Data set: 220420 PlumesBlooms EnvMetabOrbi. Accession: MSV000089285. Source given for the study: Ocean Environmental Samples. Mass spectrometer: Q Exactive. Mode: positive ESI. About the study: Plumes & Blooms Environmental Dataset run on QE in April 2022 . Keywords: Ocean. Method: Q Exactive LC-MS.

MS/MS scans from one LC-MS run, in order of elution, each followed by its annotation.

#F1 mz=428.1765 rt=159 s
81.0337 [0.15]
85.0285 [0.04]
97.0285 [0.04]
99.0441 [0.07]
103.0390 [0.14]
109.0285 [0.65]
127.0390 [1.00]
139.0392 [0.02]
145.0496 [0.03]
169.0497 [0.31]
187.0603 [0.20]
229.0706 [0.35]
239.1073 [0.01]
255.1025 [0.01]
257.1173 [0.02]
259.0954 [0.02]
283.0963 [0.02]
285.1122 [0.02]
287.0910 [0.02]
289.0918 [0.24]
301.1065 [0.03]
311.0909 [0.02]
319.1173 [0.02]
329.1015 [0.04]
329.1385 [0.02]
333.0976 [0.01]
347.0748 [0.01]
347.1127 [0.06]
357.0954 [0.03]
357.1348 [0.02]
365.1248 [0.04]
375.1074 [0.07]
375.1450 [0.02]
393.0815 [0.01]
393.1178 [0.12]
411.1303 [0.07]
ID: Ion C16H30NO12+, likely [M+NH4]+ of C16H26O12; structure open. Confidence 1.00.
Possible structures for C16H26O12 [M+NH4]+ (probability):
  CC(=O)OCC1OC(OCC(O)C(O)CO)C(OC(C)=O)C(OC(C)=O)C1O (10%)
  CC(=O)OCC1OC(OCC(O)C(O)CO)C(O)C(OC(C)=O)C1OC(C)=O (in silico) (5%)
  something else (85%)
Peaks:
  229.0706 C10H13O6+
  187.0603 C8H11O5+
  169.0497 C8H9O4+
  127.0390 C6H7O3+
  109.0285 C6H5O2+
  103.0390 C4H7O3+
  99.0441 C5H7O2+
  81.0337 C5H5O+

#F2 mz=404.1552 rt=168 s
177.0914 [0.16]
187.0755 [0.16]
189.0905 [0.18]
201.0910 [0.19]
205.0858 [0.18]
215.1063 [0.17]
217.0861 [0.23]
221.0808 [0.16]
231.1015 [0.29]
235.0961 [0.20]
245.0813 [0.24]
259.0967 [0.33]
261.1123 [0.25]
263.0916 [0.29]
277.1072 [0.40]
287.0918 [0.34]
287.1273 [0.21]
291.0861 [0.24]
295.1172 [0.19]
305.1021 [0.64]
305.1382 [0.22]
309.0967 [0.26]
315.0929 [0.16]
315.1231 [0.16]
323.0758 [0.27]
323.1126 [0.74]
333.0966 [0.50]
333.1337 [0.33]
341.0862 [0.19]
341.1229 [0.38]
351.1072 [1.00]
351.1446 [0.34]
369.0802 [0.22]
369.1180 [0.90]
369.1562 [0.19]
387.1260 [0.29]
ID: Not annotated.

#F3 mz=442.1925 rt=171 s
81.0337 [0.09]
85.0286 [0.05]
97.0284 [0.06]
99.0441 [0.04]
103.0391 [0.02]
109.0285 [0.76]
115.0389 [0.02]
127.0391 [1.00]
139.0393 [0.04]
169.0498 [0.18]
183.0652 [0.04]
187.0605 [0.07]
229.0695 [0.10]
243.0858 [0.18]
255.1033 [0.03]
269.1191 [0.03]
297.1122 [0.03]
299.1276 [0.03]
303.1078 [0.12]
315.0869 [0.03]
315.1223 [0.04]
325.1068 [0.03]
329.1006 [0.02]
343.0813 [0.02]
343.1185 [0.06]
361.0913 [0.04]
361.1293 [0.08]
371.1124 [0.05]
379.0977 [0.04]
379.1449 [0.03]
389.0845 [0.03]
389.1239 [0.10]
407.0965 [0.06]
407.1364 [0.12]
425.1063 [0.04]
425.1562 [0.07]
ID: Ion C17H32NO12+, likely [M+NH4]+ of C17H28O12; structure open. Confidence 0.99.
Peaks:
  243.0858 C11H15O6+
  187.0605 C8H11O5+
  183.0652 C9H11O4+
  169.0498 C8H9O4+
  139.0393 C7H7O3+
  127.0391 C6H7O3+
  109.0285 C6H5O2+
  99.0441 C5H7O2+
  97.0284 C5H5O2+
  85.0286 C4H5O2+
  81.0337 C5H5O+

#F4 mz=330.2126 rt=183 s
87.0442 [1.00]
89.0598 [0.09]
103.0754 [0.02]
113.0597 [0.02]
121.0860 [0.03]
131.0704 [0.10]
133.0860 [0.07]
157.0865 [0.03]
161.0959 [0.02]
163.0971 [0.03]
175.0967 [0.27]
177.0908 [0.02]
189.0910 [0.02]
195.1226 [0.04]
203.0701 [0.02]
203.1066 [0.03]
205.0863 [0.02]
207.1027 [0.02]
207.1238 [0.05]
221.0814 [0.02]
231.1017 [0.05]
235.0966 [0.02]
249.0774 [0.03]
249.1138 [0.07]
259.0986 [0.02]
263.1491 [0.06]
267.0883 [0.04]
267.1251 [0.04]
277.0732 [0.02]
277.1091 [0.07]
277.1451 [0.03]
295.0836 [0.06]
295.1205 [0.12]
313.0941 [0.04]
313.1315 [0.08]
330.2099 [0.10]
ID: Ion formula C13H32NO8+; adduct and structure open. Another ion of the same compound would help confirm this. Confidence 0.90.
Peaks:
  330.2099 C13H32NO8+ precursor
  263.1491 C12H23O6+ loss of CH9NO2
  175.0967 C8H15O4+
  133.0860 C6H13O3+
  131.0704 C6H11O3+
  89.0598 C4H9O2+
  87.0442 C4H7O2+

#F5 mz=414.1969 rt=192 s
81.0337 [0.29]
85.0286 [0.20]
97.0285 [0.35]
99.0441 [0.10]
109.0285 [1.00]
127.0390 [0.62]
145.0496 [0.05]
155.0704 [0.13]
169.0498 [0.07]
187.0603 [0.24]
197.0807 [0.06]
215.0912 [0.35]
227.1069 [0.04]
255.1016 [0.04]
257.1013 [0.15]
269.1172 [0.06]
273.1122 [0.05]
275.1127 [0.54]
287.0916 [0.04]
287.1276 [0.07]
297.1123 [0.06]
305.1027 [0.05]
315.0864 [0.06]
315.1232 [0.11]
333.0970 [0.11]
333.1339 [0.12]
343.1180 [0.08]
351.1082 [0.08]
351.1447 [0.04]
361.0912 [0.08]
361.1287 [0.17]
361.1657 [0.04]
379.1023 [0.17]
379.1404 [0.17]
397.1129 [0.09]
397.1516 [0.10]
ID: Ion C16H32NO11+, likely [M+NH4]+ of C16H28O11; structure open. Confidence 0.98.
Peaks:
  227.1069 C15H15O2+
  215.0912 C10H15O5+
  197.0807 C10H13O4+
  187.0603 C8H11O5+
  169.0498 C8H9O4+
  155.0704 C8H11O3+
  145.0496 C6H9O4+
  127.0390 C6H7O3+
  109.0285 C6H5O2+
  99.0441 C5H7O2+
  97.0285 C5H5O2+
  85.0286 C4H5O2+
  81.0337 C5H5O+

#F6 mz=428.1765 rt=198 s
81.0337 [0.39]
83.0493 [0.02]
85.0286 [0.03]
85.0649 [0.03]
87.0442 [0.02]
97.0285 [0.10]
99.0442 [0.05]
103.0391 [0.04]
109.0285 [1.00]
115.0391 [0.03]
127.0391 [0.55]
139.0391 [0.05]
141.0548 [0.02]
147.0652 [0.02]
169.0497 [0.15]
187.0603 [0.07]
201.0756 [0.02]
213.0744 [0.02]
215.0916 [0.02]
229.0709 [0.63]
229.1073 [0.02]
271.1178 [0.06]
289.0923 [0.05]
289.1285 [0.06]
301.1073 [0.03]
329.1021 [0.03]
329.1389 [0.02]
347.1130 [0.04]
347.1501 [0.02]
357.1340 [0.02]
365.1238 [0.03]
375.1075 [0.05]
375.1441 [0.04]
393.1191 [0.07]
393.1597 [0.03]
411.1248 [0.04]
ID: Ion C16H30NO12+, likely [M+NH4]+ of C16H26O12; structure open. Confidence 0.98.
Possible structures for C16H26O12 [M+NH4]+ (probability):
  CC(=O)OCC1OC(OCC(O)C(O)CO)C(OC(C)=O)C(OC(C)=O)C1O (9%)
  CC(=O)OCC1OC(OCC(O)C(O)CO)C(O)C(OC(C)=O)C1OC(C)=O (in silico) (5%)
  something else (86%)
Peaks:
  289.1285 C13H21O7+
  271.1178 C13H19O6+
  229.0709 C10H13O6+
  187.0603 C8H11O5+
  169.0497 C8H9O4+
  139.0391 C7H7O3+
  127.0391 C6H7O3+
  109.0285 C6H5O2+
  99.0442 C5H7O2+
  97.0285 C5H5O2+
  81.0337 C5H5O+

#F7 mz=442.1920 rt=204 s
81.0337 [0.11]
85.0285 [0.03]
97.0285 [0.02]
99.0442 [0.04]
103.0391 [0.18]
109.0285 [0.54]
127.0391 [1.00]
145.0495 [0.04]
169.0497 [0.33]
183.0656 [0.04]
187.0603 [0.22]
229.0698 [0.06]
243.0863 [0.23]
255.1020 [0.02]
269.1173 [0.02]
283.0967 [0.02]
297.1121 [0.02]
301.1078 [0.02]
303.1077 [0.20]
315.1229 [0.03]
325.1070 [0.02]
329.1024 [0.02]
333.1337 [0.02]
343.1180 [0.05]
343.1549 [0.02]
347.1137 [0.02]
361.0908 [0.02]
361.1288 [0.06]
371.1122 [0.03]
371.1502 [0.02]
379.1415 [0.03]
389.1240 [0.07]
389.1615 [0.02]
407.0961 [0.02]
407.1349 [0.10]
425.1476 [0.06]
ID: Ion C17H32NO12+, likely [M+NH4]+ of C17H28O12; structure open. Confidence 0.99.
Peaks:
  243.0863 C11H15O6+
  187.0603 C8H11O5+
  169.0497 C8H9O4+
  127.0391 C6H7O3+
  109.0285 C6H5O2+
  103.0391 C4H7O3+
  99.0442 C5H7O2+
  81.0337 C5H5O+

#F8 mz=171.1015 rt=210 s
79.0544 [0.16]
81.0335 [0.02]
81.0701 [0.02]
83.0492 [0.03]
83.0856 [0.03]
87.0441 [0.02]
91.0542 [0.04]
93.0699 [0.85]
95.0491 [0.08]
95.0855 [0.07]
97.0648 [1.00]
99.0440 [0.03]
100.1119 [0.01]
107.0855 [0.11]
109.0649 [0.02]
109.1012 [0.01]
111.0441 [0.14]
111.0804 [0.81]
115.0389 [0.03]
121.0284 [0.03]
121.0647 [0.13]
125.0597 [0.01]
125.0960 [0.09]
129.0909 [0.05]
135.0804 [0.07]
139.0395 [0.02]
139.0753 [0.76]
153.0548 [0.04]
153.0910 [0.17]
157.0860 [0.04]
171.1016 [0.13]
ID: Ion C9H15O3+, likely [M+H]+ of C9H14O3; structure open. Confidence 0.80.
Peaks:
  171.1016 C9H15O3+ precursor
  153.0910 C9H13O2+ loss of H2O
  139.0753 C8H11O2+ loss of CH4O
  135.0804 C9H11O+ loss of 2 H2O
  129.0909 C7H13O2+ loss of C2H2O
  125.0960 C8H13O+ loss of CH2O2
  121.0647 C8H9O+ loss of CH6O2
  111.0804 C7H11O+ loss of C2H4O2
  111.0441 C6H7O2+ loss of C3H8O
  107.0855 C8H11+ loss of CH2O2 + H2O
  97.0648 C6H9O+ loss of C3H6O2
  95.0855 C7H11+ loss of C2H4O3
  95.0491 C6H7O+ loss of C3H8O2
  93.0699 C7H9+ loss of C2H6O3
  91.0542 C7H7+ loss of C2H8O3
  79.0544 C6H7+ loss of C3H8O3

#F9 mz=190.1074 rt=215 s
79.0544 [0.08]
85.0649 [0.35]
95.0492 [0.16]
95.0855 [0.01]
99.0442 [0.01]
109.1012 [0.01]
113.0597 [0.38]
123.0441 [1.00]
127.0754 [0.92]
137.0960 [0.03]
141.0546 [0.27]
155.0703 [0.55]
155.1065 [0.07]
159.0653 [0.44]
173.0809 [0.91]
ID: Ion C8H16NO4+, likely [M+NH4]+ of C8H12O4; structure open. Confidence 0.97.
Possible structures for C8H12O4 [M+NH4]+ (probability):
  methyl 5,5-dimethyl-2-oxooxolane-3-carboxylate, COC(=O)C1CC(C)(C)OC1=O (13%)
  methyl (2R,3R)-2,3-dimethyl-5-oxooxolane-2-carboxylate, COC(=O)C1(C)OC(=O)CC1C (3%)
  something else (84%)
Peaks:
  173.0809 C8H13O4+ loss of NH3
  159.0653 C7H11O4+ loss of CH5N
  155.0703 C8H11O3+ loss of H2O + NH3
  141.0546 C7H9O3+ loss of CH7NO
  127.0754 C7H11O2+ loss of CH5NO2
  123.0441 C7H7O2+ loss of CH9NO2
  113.0597 C6H9O2+ loss of C2H7NO2
  95.0492 C6H7O+ loss of C2H9NO3
  85.0649 C5H9O+
  79.0544 C6H7+

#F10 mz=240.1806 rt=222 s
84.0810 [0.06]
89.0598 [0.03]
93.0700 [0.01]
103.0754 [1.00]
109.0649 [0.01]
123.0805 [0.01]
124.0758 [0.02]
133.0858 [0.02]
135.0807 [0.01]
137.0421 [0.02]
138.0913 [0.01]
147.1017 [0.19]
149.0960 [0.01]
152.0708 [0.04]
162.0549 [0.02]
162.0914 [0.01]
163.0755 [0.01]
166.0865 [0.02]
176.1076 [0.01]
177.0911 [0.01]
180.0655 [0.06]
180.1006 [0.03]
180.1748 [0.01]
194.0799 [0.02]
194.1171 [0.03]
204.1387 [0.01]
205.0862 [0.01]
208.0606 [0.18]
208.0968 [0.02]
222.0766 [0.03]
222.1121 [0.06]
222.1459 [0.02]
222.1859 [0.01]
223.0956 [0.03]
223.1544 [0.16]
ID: [M+NH4]+ of C10H22O5: Tetraglyme, COCCOCCOCCOCCOC. Class: Organooxygen compounds. Confidence 0.92.
Possible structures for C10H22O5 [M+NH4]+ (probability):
  Tetraglyme, COCCOCCOCCOCCOC (92%)
  something else (8%)
Peaks:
  223.1544 C10H23O5+ loss of NH3
  147.1017 C7H15O3+ from *CCOCCOCCOC
  103.0754 C5H11O2+ from *CCOCCOC

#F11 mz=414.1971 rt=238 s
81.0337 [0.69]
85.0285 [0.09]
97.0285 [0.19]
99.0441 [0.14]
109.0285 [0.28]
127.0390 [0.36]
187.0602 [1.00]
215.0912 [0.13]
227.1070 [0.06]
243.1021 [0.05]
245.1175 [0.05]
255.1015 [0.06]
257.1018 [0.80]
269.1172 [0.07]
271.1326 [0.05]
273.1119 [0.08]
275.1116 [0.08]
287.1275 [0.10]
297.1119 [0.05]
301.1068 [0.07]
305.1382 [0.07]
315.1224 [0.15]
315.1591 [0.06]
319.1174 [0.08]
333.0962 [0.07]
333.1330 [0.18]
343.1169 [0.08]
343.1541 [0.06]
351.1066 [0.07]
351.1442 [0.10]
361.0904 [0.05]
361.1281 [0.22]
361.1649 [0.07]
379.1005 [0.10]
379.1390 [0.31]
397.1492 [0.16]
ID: Ion C16H32NO11+, likely [M+NH4]+ of C16H28O11; structure open. Class: Saccharolipids. Confidence 0.94.
Peaks:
  227.1070 C15H15O2+
  215.0912 C10H15O5+
  187.0602 C8H11O5+
  127.0390 C6H7O3+
  109.0285 C6H5O2+
  99.0441 C5H7O2+
  97.0285 C5H5O2+
  85.0285 C4H5O2+
  81.0337 C5H5O+

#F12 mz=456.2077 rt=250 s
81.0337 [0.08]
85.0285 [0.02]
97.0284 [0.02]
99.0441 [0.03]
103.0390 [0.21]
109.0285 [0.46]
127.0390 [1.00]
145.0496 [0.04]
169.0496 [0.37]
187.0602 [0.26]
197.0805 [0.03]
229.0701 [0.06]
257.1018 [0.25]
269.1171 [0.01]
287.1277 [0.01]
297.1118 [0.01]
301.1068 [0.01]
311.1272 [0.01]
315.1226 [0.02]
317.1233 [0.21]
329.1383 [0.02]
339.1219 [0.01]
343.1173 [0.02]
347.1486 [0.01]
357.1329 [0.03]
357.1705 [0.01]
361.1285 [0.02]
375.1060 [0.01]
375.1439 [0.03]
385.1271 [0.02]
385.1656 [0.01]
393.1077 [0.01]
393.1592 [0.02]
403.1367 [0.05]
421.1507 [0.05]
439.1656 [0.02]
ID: Ion C18H34NO12+, likely [M+NH4]+ of C18H30O12; structure open. Confidence 0.98.
Peaks:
  229.0701 C10H13O6+
  187.0602 C8H11O5+
  169.0496 C8H9O4+
  127.0390 C6H7O3+
  109.0285 C6H5O2+
  103.0390 C4H7O3+
  81.0337 C5H5O+

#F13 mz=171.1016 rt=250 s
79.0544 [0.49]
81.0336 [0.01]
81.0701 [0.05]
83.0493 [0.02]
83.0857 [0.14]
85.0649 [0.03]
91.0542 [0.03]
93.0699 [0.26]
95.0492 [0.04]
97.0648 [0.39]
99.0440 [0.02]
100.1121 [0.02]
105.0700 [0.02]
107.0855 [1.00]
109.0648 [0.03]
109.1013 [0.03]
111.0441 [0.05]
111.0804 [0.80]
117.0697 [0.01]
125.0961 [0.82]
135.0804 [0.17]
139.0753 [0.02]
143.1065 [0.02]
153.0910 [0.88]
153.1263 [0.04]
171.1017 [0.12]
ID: Ion formula C9H15O3+; adduct and structure open. Confidence 1.00.
Peaks:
  171.1017 C9H15O3+ precursor
  153.0910 C9H13O2+ loss of H2O
  135.0804 C9H11O+ loss of 2 H2O
  125.0961 C8H13O+ loss of CH2O2
  111.0804 C7H11O+ loss of C2H4O2
  111.0441 C6H7O2+ loss of C3H8O
  107.0855 C8H11+ loss of CH2O2 + H2O
  97.0648 C6H9O+ loss of C3H6O2
  93.0699 C7H9+ loss of C2H6O3
  83.0857 C6H11+ loss of C3H4O3
  81.0701 C6H9+ loss of C3H6O3
  79.0544 C6H7+ loss of C3H8O3

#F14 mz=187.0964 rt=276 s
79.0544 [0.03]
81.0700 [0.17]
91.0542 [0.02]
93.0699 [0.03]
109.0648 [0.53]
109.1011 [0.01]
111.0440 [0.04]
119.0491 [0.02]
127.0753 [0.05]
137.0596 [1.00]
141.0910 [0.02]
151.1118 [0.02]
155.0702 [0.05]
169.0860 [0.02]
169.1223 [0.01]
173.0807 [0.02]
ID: Ion formula C9H15O4+; adduct and structure open. Confidence 1.00.
Peaks:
  155.0702 C8H11O3+ loss of CH4O
  137.0596 C8H9O2+ loss of CH6O2
  127.0753 C7H11O2+ loss of C2H4O2
  109.0648 C7H9O+ loss of C2H6O3
  81.0700 C6H9+

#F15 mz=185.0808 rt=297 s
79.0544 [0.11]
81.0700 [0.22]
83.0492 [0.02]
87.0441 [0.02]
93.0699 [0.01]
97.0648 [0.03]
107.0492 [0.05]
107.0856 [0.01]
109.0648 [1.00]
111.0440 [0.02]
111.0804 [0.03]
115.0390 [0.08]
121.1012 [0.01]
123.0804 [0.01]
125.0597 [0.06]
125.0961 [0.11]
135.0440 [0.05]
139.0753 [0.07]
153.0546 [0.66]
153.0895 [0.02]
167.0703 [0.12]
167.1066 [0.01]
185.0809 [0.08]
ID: Ion formula C9H13O4+; adduct and structure open. Confidence 1.00.
Peaks:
  185.0809 C9H13O4+ precursor
  167.0703 C9H11O3+ loss of H2O
  153.0546 C8H9O3+ loss of CH4O
  139.0753 C8H11O2+ loss of CH2O2
  135.0440 C8H7O2+ loss of CH6O2
  125.0597 C7H9O2+ loss of C2H4O2
  115.0390 C5H7O3+ loss of C4H6O
  109.0648 C7H9O+ loss of C2H4O3
  107.0492 C7H7O+ loss of C2H6O3
  81.0700 C6H9+
  79.0544 C6H7+

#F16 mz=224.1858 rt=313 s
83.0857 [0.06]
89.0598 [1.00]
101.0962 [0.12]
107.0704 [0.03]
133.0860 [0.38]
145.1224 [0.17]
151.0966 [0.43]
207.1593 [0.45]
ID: [M+NH4]+ of C10H22O4: Triethylene glycol monobutyl ether, CCCCOCCOCCOCCO. Class: Organooxygen compounds. Confidence 0.96.
Possible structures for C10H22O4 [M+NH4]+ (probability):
  Triethylene glycol monobutyl ether, CCCCOCCOCCOCCO (96%)
  something else (4%)
Peaks:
  207.1593 C10H23O4+ loss of NH3
  151.0966 C6H15O4+ from *OCCOCCOCCO
  145.1224 C8H17O2+ from *CCOCCOCCCC
  101.0962 C6H13O+ from *CCOCCCC
  89.0598 C4H9O2+ from *CCOCCO
  83.0857 C6H11+

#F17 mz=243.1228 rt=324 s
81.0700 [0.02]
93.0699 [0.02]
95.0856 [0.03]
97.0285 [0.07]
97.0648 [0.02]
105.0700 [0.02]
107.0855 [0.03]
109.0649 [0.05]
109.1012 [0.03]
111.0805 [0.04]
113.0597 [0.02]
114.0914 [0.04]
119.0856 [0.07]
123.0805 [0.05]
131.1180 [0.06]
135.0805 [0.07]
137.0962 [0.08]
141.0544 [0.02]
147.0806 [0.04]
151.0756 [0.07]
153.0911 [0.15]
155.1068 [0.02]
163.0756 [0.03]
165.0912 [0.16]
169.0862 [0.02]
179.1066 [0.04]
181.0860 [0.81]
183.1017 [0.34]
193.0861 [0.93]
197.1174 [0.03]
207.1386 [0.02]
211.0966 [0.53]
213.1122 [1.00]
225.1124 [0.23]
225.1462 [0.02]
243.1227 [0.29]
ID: Ion C12H19O5+, likely [M+H]+ of C12H18O5; structure open. Confidence 0.93.
Peaks:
  243.1227 C12H19O5+ precursor
  225.1124 C12H17O4+ loss of H2O
  213.1122 C11H17O4+ loss of CH2O
  211.0966 C11H15O4+ loss of CH4O
  193.0861 C11H13O3+ loss of CH6O2
  183.1017 C10H15O3+ loss of C2H4O2
  181.0860 C10H13O3+ loss of C2H6O2
  165.0912 C10H13O2+ loss of C2H6O3
  153.0911 C9H13O2+ loss of C3H6O3
  151.0756 C9H11O2+ loss of C3H8O3
  137.0962 C9H13O+
  135.0805 C9H11O+
  123.0805 C8H11O+
  119.0856 C9H11+
  109.0649 C7H9O+
  97.0285 C5H5O2+

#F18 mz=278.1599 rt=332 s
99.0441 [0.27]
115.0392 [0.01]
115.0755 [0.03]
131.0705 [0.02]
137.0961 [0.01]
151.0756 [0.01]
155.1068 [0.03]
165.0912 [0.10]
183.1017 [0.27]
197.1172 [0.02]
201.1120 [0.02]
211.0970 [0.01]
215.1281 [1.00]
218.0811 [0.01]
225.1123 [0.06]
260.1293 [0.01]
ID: Ion formula probably C12H24NO6+. Confidence 0.74.
Peaks:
  225.1123 C12H17O4+ loss of 2 H2O + NH3
  215.1281 C11H19O4+ loss of CH5NO2
  183.1017 C10H15O3+ loss of C2H9NO3
  165.0912 C10H13O2+
  99.0441 C5H7O2+
